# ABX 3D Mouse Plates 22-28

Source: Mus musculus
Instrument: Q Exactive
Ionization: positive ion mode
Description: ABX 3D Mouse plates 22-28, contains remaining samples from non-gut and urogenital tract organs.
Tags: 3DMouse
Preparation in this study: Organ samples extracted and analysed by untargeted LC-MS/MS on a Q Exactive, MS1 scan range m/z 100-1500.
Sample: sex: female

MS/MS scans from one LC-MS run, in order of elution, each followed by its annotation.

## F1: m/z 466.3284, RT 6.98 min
very strong (over 70%) | 294.3148 [C20H40N+]
strong (30 to 70%) | 312.3253 [C20H42NO+]
medium (10 to 30%) | 155.0101 [C3H8O5P+],313.2731 [C19H37O3+],448.3164 [C23H47NO5P+ (H2O lost)],466.3282 [C23H49NO6P+ (precursor)]
weak (up to 10%) | 57.0703 [C4H9+],69.0702 [C5H9+],71.0857 [C5H11+],81.0698,83.0855,84.0809 [C5H10N+],85.1009,95.0855 [C7H11+],109.1010,295.3188,313.3284,392.2908 [C20H43NO4P+ (C3H6O2 lost)]
Call: Likely formula C23H48NO6P ([M+H]+, ion C23H49NO6P+).

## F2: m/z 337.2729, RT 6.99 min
very strong (over 70%) | 337.2729 [C21H37O3+ (precursor)]
strong (30 to 70%) | 67.0545 [C5H7+],69.0701 [C5H9+],81.0699 [C6H9+],95.0854 [C7H11+]
medium (10 to 30%) | 55.0547 [C4H7+],57.0339 [C3H5O+],83.0855 [C6H11+],91.0540 [C7H7+],93.0698 [C7H9+],97.1010 [C7H13+],107.0853 [C8H11+],109.1013 [C8H13+]
weak (up to 10%) | 57.0703 [C4H9+],79.0544 [C6H7+],119.0854 [C9H11+],121.1013 [C9H13+],263.2375 [C18H31O+ (C3H6O2 lost)]
Call: Ion formula C21H37O3+; adduct and structure open.

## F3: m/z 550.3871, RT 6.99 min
very strong (over 70%) | 104.1068 [C5H14NO+],184.0731 [C5H15NO4P+]
medium (10 to 30%) | 86.0964 [C5H12N+],550.3853 [C28H57NO7P+ (precursor)]
weak (up to 10%) | 60.0812 [C3H10N+],71.0734,81.0702,95.0851,97.0581,113.9632,120.9649,125.0000 [C2H6O4P+],207.9974,532.3768
Call: [M+H]+ of LPC 20:1, C28H56NO7P (rule-based lipid annotation).

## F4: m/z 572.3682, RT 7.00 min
very strong (over 70%) | 104.1068 [C5H14NO+]
medium (10 to 30%) | 146.9815 [C2H5NaO4P+],513.2973
weak (up to 10%) | 51.8982,91.0178,95.0852 [C7H11+],142.9376,364.0361
Call: Likely formula C28H56NO7P ([M+Na]+, ion C28H56NNaO7P+).

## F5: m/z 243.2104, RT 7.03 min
very strong (over 70%) | 243.2103 [C18H27+ (precursor)]
strong (30 to 70%) | 147.1167 [C11H15+ (C7H12 lost)]
medium (10 to 30%) | 133.1012 [C10H13+],173.1323 [C13H17+ (C5H10 lost)]
weak (up to 10%) | 93.0701 [C7H9+],101.0715,119.0854 [C9H11+],131.0853 [C10H11+],161.1324 [C12H17+ (C6H10 lost)],187.1476 [C14H19+ (C4H8 lost)],220.9059
Call: Ion formula C18H27+; adduct and structure open.

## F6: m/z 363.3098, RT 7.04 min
very strong (over 70%) | 89.0596
strong (30 to 70%) | 133.0860,195.1223 [C8H19O5+]
weak (up to 10%) | 107.0699 [C4H11O3+],121.1016 [C9H13+],149.9990
Call: Likely formula C20H42O5 ([M+H]+, ion C20H43O5+).
Candidates for C20H42O5 [M+H]+, with the chance of each: 3,6,9,12-Tetraoxatetracosan-1-ol, CCCCCCCCCCCCOCCOCCOCCOCCO: 0.30; 2-[2-[2-(2-dodecan-2-yloxyethoxy)ethoxy]ethoxy]ethanol, CCCCCCCCCCC(C)OCCOCCOCCOCCO: 0.08; none of these: 0.62

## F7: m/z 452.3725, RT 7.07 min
very strong (over 70%) | 85.0284 [C4H5O2+]
strong (30 to 70%) | 452.3725 [C27H50NO4+ (precursor)]
medium (10 to 30%) | 60.0812 [C3H10N+]
weak (up to 10%) | 50.9264,55.0546,69.0700 [C5H9+],83.0854,97.1008,144.1017,178.1794,279.9579,450.0934
Call: Ion formula C27H50NO4+; adduct and structure open. Likely class: Fatty Acyls.

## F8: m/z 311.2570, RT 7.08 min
very strong (over 70%) | 311.2579 [C19H35O3+ (precursor)]
strong (30 to 70%) | 55.0547 [C4H7+],67.0545 [C5H7+],69.0701 [C5H9+],81.0700 [C6H9+],83.0856 [C6H11+],95.0855 [C7H11+],97.1011 [C7H13+],121.1010 [C9H13+]
medium (10 to 30%) | 57.0339 [C3H5O+],57.0703 [C4H9+],71.0858 [C5H11+],93.0699 [C7H9+],107.0856 [C8H11+],109.1011 [C8H13+],123.1167 [C9H15+],135.1166 [C10H15+],149.1328 [C11H17+]
Call: Ion formula C19H35O3+; adduct and structure open. Likely class: Glycerolipids.
